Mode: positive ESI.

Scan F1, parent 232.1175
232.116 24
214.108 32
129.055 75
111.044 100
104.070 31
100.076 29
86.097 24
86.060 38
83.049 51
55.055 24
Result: Tentative composition C10H18NO5+. Retention time: 2.2 min.
Assigned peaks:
55.055 = C4H7+
83.049 = C5H7O+
86.060 = C4H8NO+
86.097 = C5H12N+
100.076 = C5H10NO+
104.070 = C4H10NO2+
111.044 = C6H7O2+
129.055 = C6H9O3+
214.108 = C10H16NO4+ (loss of H2O)
232.116 = C10H18NO5+ precursor

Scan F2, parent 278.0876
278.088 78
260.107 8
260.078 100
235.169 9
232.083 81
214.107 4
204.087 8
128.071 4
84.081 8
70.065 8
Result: Tentative composition C11H12N5O4+. Retention time: 2.2 min.
Assigned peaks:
70.065 = C4H8N+
204.087 = C9H10N5O+ (loss of C2H2O3)
232.083 = C10H10N5O2+ (loss of CH2O2)
260.078 = C11H10N5O3+ (loss of H2O)
278.088 = C11H12N5O4+ precursor

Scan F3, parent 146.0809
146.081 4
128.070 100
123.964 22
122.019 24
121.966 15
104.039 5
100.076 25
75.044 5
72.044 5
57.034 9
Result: Likely formula C6H11NO3 ([M+H]+, ion C6H12NO3+). Retention time: 2.3 min.
Assigned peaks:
57.034 = C3H5O+ (loss of C3H7NO2)
72.044 = C3H6NO+ (loss of C3H6O2)
75.044 = C3H7O2+ (loss of C3H5NO)
100.076 = C5H10NO+ (loss of CH2O2)
128.070 = C6H10NO2+ (loss of H2O)
146.081 = C6H12NO3+ precursor

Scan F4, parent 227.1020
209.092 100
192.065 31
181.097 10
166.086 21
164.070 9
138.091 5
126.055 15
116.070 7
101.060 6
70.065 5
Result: Likely formula C10H14N2O4 ([M+H]+, ion C10H15N2O4+). Retention time: 2.3 min.
Assigned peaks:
70.065 = C4H8N+
101.060 = C5H9O2+
116.070 = C5H10NO2+
126.055 = C6H8NO2+
138.091 = C8H12NO+ (loss of C2H3NO3)
164.070 = C9H10NO2+ (loss of CH5NO2)
166.086 = C9H12NO2+ (loss of CH3NO2)
181.097 = C9H13N2O2+ (loss of CH2O2)
192.065 = C10H10NO3+ (loss of H2O + NH3)
209.092 = C10H13N2O3+ (loss of H2O)

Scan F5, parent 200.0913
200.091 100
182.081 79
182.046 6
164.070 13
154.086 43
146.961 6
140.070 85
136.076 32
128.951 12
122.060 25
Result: The ion is C9H14NO4+. Retention time: 2.3 min.
Assigned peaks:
122.060 = C7H8NO+ (loss of C2H6O3)
136.076 = C8H10NO+ (loss of CH2O2 + H2O)
140.070 = C7H10NO2+ (loss of C2H4O2)
154.086 = C8H12NO2+ (loss of CH2O2)
164.070 = C9H10NO2+ (loss of 2 H2O)
182.081 = C9H12NO3+ (loss of H2O)
200.091 = C9H14NO4+ precursor

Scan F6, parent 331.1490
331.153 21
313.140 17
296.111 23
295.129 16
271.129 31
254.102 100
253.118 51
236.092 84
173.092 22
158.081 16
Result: Likely formula C14H22N2O7 ([M+H]+, ion C14H23N2O7+). Retention time: 2.2 min.
Assigned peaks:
158.081 = C7H12NO3+
173.092 = C7H13N2O3+
236.092 = C12H14NO4+ (loss of C2H9NO3)
253.118 = C12H17N2O4+ (loss of C2H6O3)
254.102 = C12H16NO5+ (loss of C2H7NO2)
271.129 = C12H19N2O5+ (loss of C2H4O2)
295.129 = C14H19N2O5+ (loss of 2 H2O)
313.140 = C14H21N2O6+ (loss of H2O)
331.153 = C14H23N2O7+ precursor

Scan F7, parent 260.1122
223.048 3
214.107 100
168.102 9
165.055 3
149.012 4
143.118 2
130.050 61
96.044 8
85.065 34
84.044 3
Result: Likely formula C11H17NO6 ([M+H]+, ion C11H18NO6+). Class: Carboxylic acids and derivatives. Retention time: 2.3 min.
Assigned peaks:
85.065 = C5H9O+
96.044 = C5H6NO+
130.050 = C5H8NO3+
168.102 = C9H14NO2+ (loss of C2H4O4)
214.107 = C10H16NO4+ (loss of CH2O2)

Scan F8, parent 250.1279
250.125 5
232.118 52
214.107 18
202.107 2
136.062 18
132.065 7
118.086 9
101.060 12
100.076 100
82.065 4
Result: The ion is C10H20NO6+. Retention time: 2.2 min.
Assigned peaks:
82.065 = C5H8N+
100.076 = C5H10NO+
101.060 = C5H9O2+
118.086 = C5H12NO2+
132.065 = C5H10NO3+
214.107 = C10H16NO4+ (loss of 2 H2O)
232.118 = C10H18NO5+ (loss of H2O)

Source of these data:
Source: Equus quagga boehmi
Mass spectrometer: Q Exactive
Preparation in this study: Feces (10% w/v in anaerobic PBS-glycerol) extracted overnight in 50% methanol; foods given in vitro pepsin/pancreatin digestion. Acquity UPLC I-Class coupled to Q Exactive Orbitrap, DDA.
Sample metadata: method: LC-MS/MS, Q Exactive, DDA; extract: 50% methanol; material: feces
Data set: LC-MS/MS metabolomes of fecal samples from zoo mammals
